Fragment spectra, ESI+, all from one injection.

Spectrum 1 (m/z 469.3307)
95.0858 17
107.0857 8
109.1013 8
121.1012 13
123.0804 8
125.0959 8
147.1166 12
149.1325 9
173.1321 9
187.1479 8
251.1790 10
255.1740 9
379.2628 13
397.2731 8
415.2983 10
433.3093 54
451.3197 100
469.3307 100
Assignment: Ion formula C30H45O4+; adduct and structure open. Possibly formed in the source. Confidence 1.00. Retention time: 5.7 min.
Fragment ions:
95.0858 C7H11+
107.0857 C8H11+
109.1013 C8H13+
123.0804 C8H11O+
125.0959 C8H13O+
147.1166 C11H15+
149.1325 C11H17+
173.1321 C13H17+
251.1790 C19H23+
255.1740 C18H23O+
379.2628 C26H35O2+ loss of C4H10O2
397.2731 C26H37O3+ loss of C4H8O
415.2983 C30H39O+ loss of 3 H2O
433.3093 C30H41O2+ loss of 2 H2O
451.3197 C30H43O3+ loss of H2O
469.3307 C30H45O4+ precursor

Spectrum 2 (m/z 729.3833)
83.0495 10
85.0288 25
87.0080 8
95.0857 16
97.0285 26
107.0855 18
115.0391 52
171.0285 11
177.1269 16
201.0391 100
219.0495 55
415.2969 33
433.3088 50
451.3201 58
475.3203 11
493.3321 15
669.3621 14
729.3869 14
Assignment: Ion formula C40H57O12+; adduct and structure open. Another ion of the same compound would help confirm this. Confidence 0.90. Retention time: 5.7 min.
Fragment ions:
83.0495 C5H7O+
85.0288 C4H5O2+
87.0080 C3H3O3+
95.0857 C7H11+
97.0285 C5H5O2+
107.0855 C8H11+
115.0391 C5H7O3+
171.0285 C7H7O5+
177.1269 C12H17O+
219.0495 C8H11O7+
433.3088 C30H41O2+
451.3201 C30H43O3+
475.3203 C32H43O3+
493.3321 C32H45O4+
669.3621 C38H53O10+ loss of C2H4O2
729.3869 C40H57O12+ precursor

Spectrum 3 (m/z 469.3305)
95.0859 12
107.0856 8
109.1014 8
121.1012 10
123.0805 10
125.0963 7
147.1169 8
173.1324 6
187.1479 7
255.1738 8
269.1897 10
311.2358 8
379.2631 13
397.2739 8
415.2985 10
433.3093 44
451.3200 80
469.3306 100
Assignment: Ion formula C30H45O4+; adduct and structure open. Class: Steroids and steroid derivatives. Possibly formed in the source. Confidence 1.00. Retention time: 5.7 min.
Fragment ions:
95.0859 C7H11+
107.0856 C8H11+
109.1014 C8H13+
123.0805 C8H11O+
125.0963 C8H13O+
147.1169 C11H15+
173.1324 C13H17+
255.1738 C18H23O+
269.1897 C19H25O+
311.2358 C22H31O+
379.2631 C26H35O2+ loss of C4H10O2
397.2739 C26H37O3+ loss of C4H8O
415.2985 C30H39O+ loss of 3 H2O
433.3093 C30H41O2+ loss of 2 H2O
451.3200 C30H43O3+ loss of H2O
469.3306 C30H45O4+ precursor

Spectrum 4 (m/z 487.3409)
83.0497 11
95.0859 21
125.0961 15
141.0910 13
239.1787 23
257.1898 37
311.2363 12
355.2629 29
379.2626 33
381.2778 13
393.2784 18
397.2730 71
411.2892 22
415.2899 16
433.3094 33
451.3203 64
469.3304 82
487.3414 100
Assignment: Ion formula C30H47O5+; adduct and structure open. Confidence 1.00. Retention time: 5.7 min.
Fragment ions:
83.0497 C5H7O+
95.0859 C7H11+
125.0961 C8H13O+
141.0910 C8H13O2+
239.1787 C18H23+
257.1898 C18H25O+
311.2363 C22H31O+
355.2629 C24H35O2+
381.2778 C26H37O2+
393.2784 C27H37O2+ loss of C3H10O3
397.2730 C26H37O3+ loss of C4H10O2
411.2892 C27H39O3+ loss of C3H8O2
433.3094 C30H41O2+ loss of 3 H2O
451.3203 C30H43O3+ loss of 2 H2O
469.3304 C30H45O4+ loss of H2O
487.3414 C30H47O5+ precursor

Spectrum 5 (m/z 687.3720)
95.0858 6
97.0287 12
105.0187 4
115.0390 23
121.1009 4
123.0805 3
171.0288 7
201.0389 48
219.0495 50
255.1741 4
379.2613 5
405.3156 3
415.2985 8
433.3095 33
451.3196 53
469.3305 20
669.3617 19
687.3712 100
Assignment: Ion formula C36H56NaO11+; adduct and structure open. Another ion of the same compound would help confirm this. Confidence 0.93. Retention time: 5.8 min.
Fragment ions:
95.0858 C7H11+
97.0287 C5H5O2+
105.0187 C3H5O4+
115.0390 C5H7O3+
123.0805 C8H11O+
171.0288 C7H7O5+
219.0495 C8H11O7+
255.1741 C18H23O+
379.2613 C24H36NaO2+
405.3156 C29H41O+
415.2985 C28H40NaO+
669.3617 C36H54NaO10+ loss of H2O
687.3712 C36H56NaO11+ precursor

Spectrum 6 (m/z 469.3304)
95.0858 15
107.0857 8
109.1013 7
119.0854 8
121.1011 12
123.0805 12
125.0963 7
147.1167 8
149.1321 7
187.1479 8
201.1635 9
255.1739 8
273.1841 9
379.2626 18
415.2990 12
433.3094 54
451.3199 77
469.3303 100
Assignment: Ion formula C30H45O4+; adduct and structure open. Possibly formed in the source. Confidence 1.00. Retention time: 5.8 min.
Fragment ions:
95.0858 C7H11+
107.0857 C8H11+
109.1013 C8H13+
119.0854 C9H11+
123.0805 C8H11O+
125.0963 C8H13O+
147.1167 C11H15+
149.1321 C11H17+
201.1635 C15H21+
255.1739 C18H23O+
273.1841 C18H25O2+
379.2626 C26H35O2+ loss of C4H10O2
415.2990 C30H39O+ loss of 3 H2O
433.3094 C30H41O2+ loss of 2 H2O
451.3199 C30H43O3+ loss of H2O
469.3303 C30H45O4+ precursor

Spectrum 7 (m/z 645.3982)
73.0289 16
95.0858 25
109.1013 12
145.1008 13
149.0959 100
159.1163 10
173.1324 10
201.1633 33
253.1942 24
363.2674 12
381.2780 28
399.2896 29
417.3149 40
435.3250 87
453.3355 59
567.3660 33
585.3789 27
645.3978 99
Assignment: Ion formula C37H57O9+; adduct and structure open. Confidence 0.98. Retention time: 5.8 min.
Fragment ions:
73.0289 C3H5O2+
95.0858 C7H11+
109.1013 C8H13+
145.1008 C11H13+
149.0959 C10H13O+
173.1324 C13H17+
201.1633 C15H21+
253.1942 C19H25+
363.2674 C26H35O+
381.2780 C26H37O2+
399.2896 C26H39O3+
417.3149 C30H41O+
435.3250 C30H43O2+
453.3355 C30H45O3+
567.3660 C35H51O6+ loss of C2H6O3
585.3789 C35H53O7+ loss of C2H4O2
645.3978 C37H57O9+ precursor

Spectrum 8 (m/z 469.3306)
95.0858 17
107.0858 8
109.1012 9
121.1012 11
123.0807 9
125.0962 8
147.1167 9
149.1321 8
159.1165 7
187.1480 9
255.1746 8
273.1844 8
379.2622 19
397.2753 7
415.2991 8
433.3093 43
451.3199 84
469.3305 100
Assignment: Ion formula C30H45O4+; adduct and structure open. Class: Steroids and steroid derivatives. Possibly formed in the source. Confidence 1.00. Retention time: 5.8 min.
Fragment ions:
95.0858 C7H11+
107.0858 C8H11+
109.1012 C8H13+
123.0807 C8H11O+
125.0962 C8H13O+
147.1167 C11H15+
149.1321 C11H17+
255.1746 C18H23O+
273.1844 C18H25O2+
379.2622 C26H35O2+ loss of C4H10O2
397.2753 C26H37O3+ loss of C4H8O
415.2991 C30H39O+ loss of 3 H2O
433.3093 C30H41O2+ loss of 2 H2O
451.3199 C30H43O3+ loss of H2O
469.3305 C30H45O4+ precursor

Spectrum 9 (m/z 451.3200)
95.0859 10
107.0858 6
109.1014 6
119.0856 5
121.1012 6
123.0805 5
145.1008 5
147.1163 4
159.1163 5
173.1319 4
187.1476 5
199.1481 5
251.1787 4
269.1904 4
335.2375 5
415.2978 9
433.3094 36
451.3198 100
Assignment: Ion formula C30H43O3+; adduct and structure open. Possibly formed in the source. Confidence 0.99. Retention time: 5.8 min.
Fragment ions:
95.0859 C7H11+
107.0858 C8H11+
109.1014 C8H13+
119.0856 C9H11+
123.0805 C8H11O+
145.1008 C11H13+
147.1163 C11H15+
173.1319 C13H17+
199.1481 C15H19+
251.1787 C19H23+
269.1904 C19H25O+
335.2375 C24H31O+
415.2978 C30H39O+ loss of 2 H2O
433.3094 C30H41O2+ loss of H2O
451.3198 C30H43O3+ precursor

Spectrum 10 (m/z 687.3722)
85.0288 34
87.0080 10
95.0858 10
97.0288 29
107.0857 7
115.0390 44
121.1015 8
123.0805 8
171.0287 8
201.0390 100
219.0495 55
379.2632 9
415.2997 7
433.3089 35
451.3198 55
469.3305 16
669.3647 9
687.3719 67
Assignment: Ion formula C36H56NaO11+; adduct and structure open. Another ion of the same compound would help confirm this. Confidence 0.91. Retention time: 5.8 min.
Fragment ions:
85.0288 C4H5O2+
87.0080 C3H3O3+
95.0858 C7H11+
97.0288 C5H5O2+
107.0857 C8H11+
115.0390 C5H7O3+
123.0805 C8H11O+
171.0287 C7H7O5+
219.0495 C8H11O7+
379.2632 C26H35O2+
415.2997 C28H40NaO+
669.3647 C36H54NaO10+ loss of H2O
687.3719 C36H56NaO11+ precursor

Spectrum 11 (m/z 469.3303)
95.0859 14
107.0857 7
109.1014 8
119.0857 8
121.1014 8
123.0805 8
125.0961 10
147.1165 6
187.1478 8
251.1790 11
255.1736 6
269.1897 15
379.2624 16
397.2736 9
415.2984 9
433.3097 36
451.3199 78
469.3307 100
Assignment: Ion formula C30H45O4+; adduct and structure open. Possibly formed in the source. Confidence 1.00. Retention time: 5.8 min.
Fragment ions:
95.0859 C7H11+
107.0857 C8H11+
109.1014 C8H13+
119.0857 C9H11+
123.0805 C8H11O+
125.0961 C8H13O+
147.1165 C11H15+
251.1790 C19H23+
255.1736 C18H23O+
269.1897 C19H25O+
379.2624 C26H35O2+ loss of C4H10O2
397.2736 C26H37O3+ loss of C4H8O
415.2984 C30H39O+ loss of 3 H2O
433.3097 C30H41O2+ loss of 2 H2O
451.3199 C30H43O3+ loss of H2O
469.3307 C30H45O4+ precursor

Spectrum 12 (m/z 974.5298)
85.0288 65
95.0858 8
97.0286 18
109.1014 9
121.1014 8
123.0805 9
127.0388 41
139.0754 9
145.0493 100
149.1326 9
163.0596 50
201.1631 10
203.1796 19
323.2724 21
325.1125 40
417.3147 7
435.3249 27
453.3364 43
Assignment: Ion C48H80NO19+, likely [M+NH4]+ of C48H76O19; structure open. Confidence 0.97. Retention time: 5.8 min.
Fragment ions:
85.0288 C4H5O2+
95.0858 C7H11+
97.0286 C5H5O2+
109.1014 C8H13+
123.0805 C8H11O+
127.0388 C6H7O3+
139.0754 C8H11O2+
145.0493 C6H9O4+
149.1326 C11H17+
163.0596 C6H11O5+
201.1631 C15H21+
203.1796 C15H23+
323.2724 C24H35+
325.1125 C12H21O10+
417.3147 C30H41O+
435.3249 C30H43O2+
453.3364 C30H45O3+

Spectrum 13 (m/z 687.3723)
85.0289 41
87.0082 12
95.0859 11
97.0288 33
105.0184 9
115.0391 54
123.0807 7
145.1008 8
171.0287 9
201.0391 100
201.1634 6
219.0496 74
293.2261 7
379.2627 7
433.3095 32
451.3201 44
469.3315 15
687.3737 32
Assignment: Ion formula C36H56NaO11+; adduct and structure open. Another ion of the same compound would help confirm this. Confidence 0.92. Retention time: 5.8 min.
Fragment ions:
85.0289 C4H5O2+
87.0082 C3H3O3+
95.0859 C7H11+
97.0288 C5H5O2+
105.0184 C3H5O4+
115.0391 C5H7O3+
123.0807 C8H11O+
145.1008 C11H13+
171.0287 C7H7O5+
201.1634 C15H21+
219.0496 C8H11O7+
293.2261 C22H29+
687.3737 C36H56NaO11+ precursor

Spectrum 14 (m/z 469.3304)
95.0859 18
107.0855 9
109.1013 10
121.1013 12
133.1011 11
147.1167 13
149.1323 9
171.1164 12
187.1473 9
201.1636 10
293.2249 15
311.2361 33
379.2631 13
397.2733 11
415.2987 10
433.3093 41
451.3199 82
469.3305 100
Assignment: Ion formula C30H45O4+; adduct and structure open. Possibly formed in the source. Confidence 1.00. Retention time: 5.9 min.
Fragment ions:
95.0859 C7H11+
107.0855 C8H11+
109.1013 C8H13+
133.1011 C10H13+
147.1167 C11H15+
149.1323 C11H17+
171.1164 C13H15+
201.1636 C15H21+
311.2361 C22H31O+
379.2631 C26H35O2+ loss of C4H10O2
397.2733 C26H37O3+ loss of C4H8O
415.2987 C30H39O+ loss of 3 H2O
433.3093 C30H41O2+ loss of 2 H2O
451.3199 C30H43O3+ loss of H2O
469.3305 C30H45O4+ precursor

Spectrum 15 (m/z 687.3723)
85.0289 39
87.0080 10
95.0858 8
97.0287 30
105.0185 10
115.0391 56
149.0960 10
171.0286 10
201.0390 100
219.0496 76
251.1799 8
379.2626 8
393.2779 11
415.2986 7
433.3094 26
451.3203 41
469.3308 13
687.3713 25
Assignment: Ion formula C36H56NaO11+; adduct and structure open. Another ion of the same compound would help confirm this. Confidence 0.91. Retention time: 5.9 min.
Fragment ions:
85.0289 C4H5O2+
87.0080 C3H3O3+
95.0858 C7H11+
97.0287 C5H5O2+
105.0185 C3H5O4+
115.0391 C5H7O3+
149.0960 C10H13O+
171.0286 C7H7O5+
219.0496 C8H11O7+
251.1799 C19H23+
415.2986 C28H40NaO+
687.3713 C36H56NaO11+ precursor

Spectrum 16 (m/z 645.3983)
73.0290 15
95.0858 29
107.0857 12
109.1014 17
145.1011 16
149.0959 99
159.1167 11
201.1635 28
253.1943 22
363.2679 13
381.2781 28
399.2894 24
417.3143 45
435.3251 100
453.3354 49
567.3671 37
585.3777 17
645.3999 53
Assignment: Ion formula C37H57O9+; adduct and structure open. Confidence 0.98. Retention time: 5.9 min.
Fragment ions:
73.0290 C3H5O2+
95.0858 C7H11+
107.0857 C8H11+
109.1014 C8H13+
145.1011 C11H13+
149.0959 C10H13O+
201.1635 C15H21+
253.1943 C19H25+
363.2679 C26H35O+
381.2781 C26H37O2+
399.2894 C26H39O3+
417.3143 C30H41O+
435.3251 C30H43O2+
453.3354 C30H45O3+
567.3671 C35H51O6+ loss of C2H6O3
585.3777 C35H53O7+ loss of C2H4O2
645.3999 C37H57O9+ precursor

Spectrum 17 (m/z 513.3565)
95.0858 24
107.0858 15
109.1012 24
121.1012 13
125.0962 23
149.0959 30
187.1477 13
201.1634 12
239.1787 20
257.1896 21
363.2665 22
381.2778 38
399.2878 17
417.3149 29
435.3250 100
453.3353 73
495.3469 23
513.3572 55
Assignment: Ion formula C32H49O5+; adduct and structure open. Confidence 0.99. Retention time: 5.9 min.
Fragment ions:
95.0858 C7H11+
107.0858 C8H11+
109.1012 C8H13+
125.0962 C8H13O+
149.0959 C10H13O+
201.1634 C15H21+
239.1787 C18H23+
257.1896 C18H25O+
381.2778 C26H37O2+
399.2878 C26H39O3+
417.3149 C30H41O+ loss of C2H8O4
435.3250 C30H43O2+ loss of C2H6O3
453.3353 C30H45O3+ loss of C2H4O2
495.3469 C32H47O4+ loss of H2O
513.3572 C32H49O5+ precursor

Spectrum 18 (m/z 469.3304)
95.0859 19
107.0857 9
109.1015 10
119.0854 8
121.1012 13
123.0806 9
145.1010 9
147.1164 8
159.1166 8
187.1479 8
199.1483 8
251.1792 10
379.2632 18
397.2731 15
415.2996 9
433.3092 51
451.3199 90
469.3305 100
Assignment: Ion formula C30H45O4+; adduct and structure open. Class: Steroids and steroid derivatives. Possibly formed in the source. Confidence 1.00. Retention time: 5.9 min.
Fragment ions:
95.0859 C7H11+
107.0857 C8H11+
109.1015 C8H13+
119.0854 C9H11+
123.0806 C8H11O+
145.1010 C11H13+
147.1164 C11H15+
199.1483 C15H19+
251.1792 C19H23+
379.2632 C26H35O2+ loss of C4H10O2
397.2731 C26H37O3+ loss of C4H8O
415.2996 C30H39O+ loss of 3 H2O
433.3092 C30H41O2+ loss of 2 H2O
451.3199 C30H43O3+ loss of H2O
469.3305 C30H45O4+ precursor

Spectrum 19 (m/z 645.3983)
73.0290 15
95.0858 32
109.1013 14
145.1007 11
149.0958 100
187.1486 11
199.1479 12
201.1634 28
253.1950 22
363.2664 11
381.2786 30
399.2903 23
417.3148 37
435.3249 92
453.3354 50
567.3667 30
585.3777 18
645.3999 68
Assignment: Ion formula C37H57O9+; adduct and structure open. Confidence 0.98. Retention time: 5.9 min.
Fragment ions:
73.0290 C3H5O2+
95.0858 C7H11+
109.1013 C8H13+
145.1007 C11H13+
149.0958 C10H13O+
199.1479 C15H19+
201.1634 C15H21+
253.1950 C19H25+
381.2786 C26H37O2+
399.2903 C26H39O3+
417.3148 C30H41O+
435.3249 C30H43O2+
453.3354 C30H45O3+
567.3667 C35H51O6+ loss of C2H6O3
585.3777 C35H53O7+ loss of C2H4O2
645.3999 C37H57O9+ precursor

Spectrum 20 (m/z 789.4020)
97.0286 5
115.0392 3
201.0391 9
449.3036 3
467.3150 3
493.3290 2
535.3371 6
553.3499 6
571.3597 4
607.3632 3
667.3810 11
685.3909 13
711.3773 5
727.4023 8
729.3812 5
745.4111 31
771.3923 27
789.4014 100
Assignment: Ion C40H62NaO14+, likely [M+Na]+ of C40H62O14; structure open. Confidence 0.95. Retention time: 5.9 min.
Fragment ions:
97.0286 C5H5O2+
115.0392 C5H7O3+
493.3290 C30H46NaO4+
535.3371 C32H48NaO5+
553.3499 C32H50NaO6+
571.3597 C32H52NaO7+
667.3810 C37H56NaO9+
685.3909 C37H58NaO10+
711.3773 C40H55O11+ loss of H7NaO3
727.4023 C39H60NaO11+ loss of CH2O3
729.3812 C38H58NaO12+ loss of C2H4O2
745.4111 C39H62NaO12+ loss of CO2
771.3923 C40H60NaO13+ loss of H2O
789.4014 C40H62NaO14+ precursor
Possible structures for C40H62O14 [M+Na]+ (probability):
CC(=O)OC(C1CC(C)C2C(O)(O1)C(O)C1(C)C3CCC4C(C)(C)C(OC5OCC(O)C(O)C5OC(=O)CC(=O)O)CCC45CC35CCC21C)C(C)(C)O (in silico) (0.12)
something else (0.88)

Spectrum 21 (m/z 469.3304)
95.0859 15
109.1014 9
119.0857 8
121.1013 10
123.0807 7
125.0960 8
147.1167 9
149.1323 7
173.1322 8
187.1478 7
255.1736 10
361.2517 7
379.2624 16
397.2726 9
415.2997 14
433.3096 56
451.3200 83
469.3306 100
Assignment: Ion formula C30H45O4+; adduct and structure open. Confidence 1.00. Retention time: 5.9 min.
Fragment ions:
95.0859 C7H11+
109.1014 C8H13+
119.0857 C9H11+
123.0807 C8H11O+
125.0960 C8H13O+
147.1167 C11H15+
149.1323 C11H17+
173.1322 C13H17+
255.1736 C18H23O+
379.2624 C26H35O2+ loss of C4H10O2
397.2726 C26H37O3+ loss of C4H8O
415.2997 C30H39O+ loss of 3 H2O
433.3096 C30H41O2+ loss of 2 H2O
451.3200 C30H43O3+ loss of H2O
469.3306 C30H45O4+ precursor

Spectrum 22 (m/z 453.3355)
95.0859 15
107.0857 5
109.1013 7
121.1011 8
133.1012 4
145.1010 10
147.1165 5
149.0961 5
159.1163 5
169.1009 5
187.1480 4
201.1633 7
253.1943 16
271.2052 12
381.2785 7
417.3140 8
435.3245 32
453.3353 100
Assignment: Ion formula C30H45O3+; adduct and structure open. Confidence 1.00. Retention time: 5.9 min.
Fragment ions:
95.0859 C7H11+
107.0857 C8H11+
109.1013 C8H13+
133.1012 C10H13+
145.1010 C11H13+
147.1165 C11H15+
149.0961 C10H13O+
169.1009 C13H13+
201.1633 C15H21+
253.1943 C19H25+
271.2052 C19H27O+
381.2785 C26H37O2+ loss of C4H8O
417.3140 C30H41O+ loss of 2 H2O
435.3245 C30H43O2+ loss of H2O
453.3353 C30H45O3+ precursor

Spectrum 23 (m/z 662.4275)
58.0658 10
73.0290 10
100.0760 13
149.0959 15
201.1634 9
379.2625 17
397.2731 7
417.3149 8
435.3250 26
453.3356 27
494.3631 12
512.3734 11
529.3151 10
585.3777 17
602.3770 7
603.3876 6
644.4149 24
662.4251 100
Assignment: Ion formula C37H60NO9+; adduct and structure open. Confidence 0.99. Retention time: 5.9 min.
Fragment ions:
58.0658 C3H8N+
73.0290 C3H5O2+
100.0760 C5H10NO+
149.0959 C10H13O+
201.1634 C15H21+
379.2625 C26H35O2+
397.2731 C26H37O3+
435.3250 C30H43O2+
453.3356 C30H45O3+
494.3631 C32H48NO3+
512.3734 C32H50NO4+
529.3151 C31H45O7+
585.3777 C35H53O7+ loss of C2H7NO2
603.3876 C35H55O8+ loss of C2H5NO
644.4149 C37H58NO8+ loss of H2O
662.4251 C37H60NO9+ precursor

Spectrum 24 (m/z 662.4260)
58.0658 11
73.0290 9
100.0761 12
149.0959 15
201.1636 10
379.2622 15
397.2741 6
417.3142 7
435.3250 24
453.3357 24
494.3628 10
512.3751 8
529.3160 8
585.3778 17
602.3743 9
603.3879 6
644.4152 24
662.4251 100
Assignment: Ion formula C37H60NO9+; adduct and structure open. Confidence 0.99. Retention time: 5.9 min.
Fragment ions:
58.0658 C3H8N+
73.0290 C3H5O2+
100.0761 C5H10NO+
149.0959 C10H13O+
201.1636 C15H21+
379.2622 C26H35O2+
397.2741 C26H37O3+
435.3250 C30H43O2+
453.3357 C30H45O3+
494.3628 C32H48NO3+
512.3751 C32H50NO4+
529.3160 C31H45O7+
585.3778 C35H53O7+ loss of C2H7NO2
603.3879 C35H55O8+ loss of C2H5NO
644.4152 C37H58NO8+ loss of H2O
662.4251 C37H60NO9+ precursor

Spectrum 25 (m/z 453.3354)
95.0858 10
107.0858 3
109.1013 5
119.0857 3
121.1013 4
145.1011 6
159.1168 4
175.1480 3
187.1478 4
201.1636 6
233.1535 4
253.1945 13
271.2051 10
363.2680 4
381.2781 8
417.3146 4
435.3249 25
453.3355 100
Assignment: Ion formula C30H45O3+; adduct and structure open. Confidence 1.00. Retention time: 5.9 min.
Fragment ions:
95.0858 C7H11+
107.0858 C8H11+
109.1013 C8H13+
119.0857 C9H11+
145.1011 C11H13+
175.1480 C13H19+
201.1636 C15H21+
233.1535 C15H21O2+
253.1945 C19H25+
271.2051 C19H27O+
363.2680 C26H35O+ loss of C4H10O2
381.2781 C26H37O2+ loss of C4H8O
417.3146 C30H41O+ loss of 2 H2O
435.3249 C30H43O2+ loss of H2O
453.3355 C30H45O3+ precursor

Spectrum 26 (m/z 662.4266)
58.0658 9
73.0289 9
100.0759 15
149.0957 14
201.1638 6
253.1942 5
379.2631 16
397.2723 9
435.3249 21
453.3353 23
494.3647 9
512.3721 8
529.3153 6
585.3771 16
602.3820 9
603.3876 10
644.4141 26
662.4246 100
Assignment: Ion formula C37H60NO9+; adduct and structure open. Confidence 0.99. Retention time: 5.9 min.
Fragment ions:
58.0658 C3H8N+
73.0289 C3H5O2+
100.0759 C5H10NO+
149.0957 C10H13O+
201.1638 C15H21+
253.1942 C19H25+
379.2631 C26H35O2+
397.2723 C26H37O3+
435.3249 C30H43O2+
453.3353 C30H45O3+
494.3647 C32H48NO3+
512.3721 C32H50NO4+
529.3153 C31H45O7+
585.3771 C35H53O7+ loss of C2H7NO2
602.3820 C35H54O8+•
603.3876 C35H55O8+ loss of C2H5NO
644.4141 C37H58NO8+ loss of H2O
662.4246 C37H60NO9+ precursor

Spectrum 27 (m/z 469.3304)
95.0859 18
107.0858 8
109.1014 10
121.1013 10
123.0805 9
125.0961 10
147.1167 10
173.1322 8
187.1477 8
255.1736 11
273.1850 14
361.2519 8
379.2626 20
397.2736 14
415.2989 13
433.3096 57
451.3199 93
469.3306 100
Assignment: Ion formula C30H45O4+; adduct and structure open. Confidence 1.00. Retention time: 6.0 min.
Fragment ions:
95.0859 C7H11+
107.0858 C8H11+
109.1014 C8H13+
123.0805 C8H11O+
125.0961 C8H13O+
147.1167 C11H15+
173.1322 C13H17+
255.1736 C18H23O+
273.1850 C18H25O2+
379.2626 C26H35O2+ loss of C4H10O2
397.2736 C26H37O3+ loss of C4H8O
415.2989 C30H39O+ loss of 3 H2O
433.3096 C30H41O2+ loss of 2 H2O
451.3199 C30H43O3+ loss of H2O
469.3306 C30H45O4+ precursor

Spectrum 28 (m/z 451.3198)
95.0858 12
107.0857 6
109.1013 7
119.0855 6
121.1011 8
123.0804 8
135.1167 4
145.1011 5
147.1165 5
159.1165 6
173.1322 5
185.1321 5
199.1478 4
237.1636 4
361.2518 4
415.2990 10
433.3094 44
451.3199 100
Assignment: Ion formula C30H43O3+; adduct and structure open. Confidence 0.99. Retention time: 6.0 min.
Fragment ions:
95.0858 C7H11+
107.0857 C8H11+
109.1013 C8H13+
119.0855 C9H11+
123.0804 C8H11O+
135.1167 C10H15+
145.1011 C11H13+
147.1165 C11H15+
173.1322 C13H17+
185.1321 C14H17+
199.1478 C15H19+
237.1636 C18H21+
361.2518 C26H33O+ loss of C4H10O2
415.2990 C30H39O+ loss of 2 H2O
433.3094 C30H41O2+ loss of H2O
451.3199 C30H43O3+ precursor

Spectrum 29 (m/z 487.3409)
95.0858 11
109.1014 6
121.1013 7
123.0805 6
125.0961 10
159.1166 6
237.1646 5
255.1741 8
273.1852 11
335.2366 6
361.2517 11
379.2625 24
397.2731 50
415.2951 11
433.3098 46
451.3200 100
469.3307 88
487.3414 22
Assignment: Ion formula C30H47O5+; adduct and structure open. Class: Steroids and steroid derivatives. Confidence 1.00. Retention time: 6.0 min.
Fragment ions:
95.0858 C7H11+
109.1014 C8H13+
123.0805 C8H11O+
125.0961 C8H13O+
237.1646 C18H21+
255.1741 C18H23O+
273.1852 C18H25O2+
397.2731 C26H37O3+ loss of C4H10O2
433.3098 C30H41O2+ loss of 3 H2O
451.3200 C30H43O3+ loss of 2 H2O
469.3307 C30H45O4+ loss of H2O
487.3414 C30H47O5+ precursor

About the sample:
Organism: Actaea racemosa
Mass spectrometer: Orbitrap Fusion
This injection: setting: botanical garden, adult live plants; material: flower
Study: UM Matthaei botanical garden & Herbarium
Tags: Plant peptides
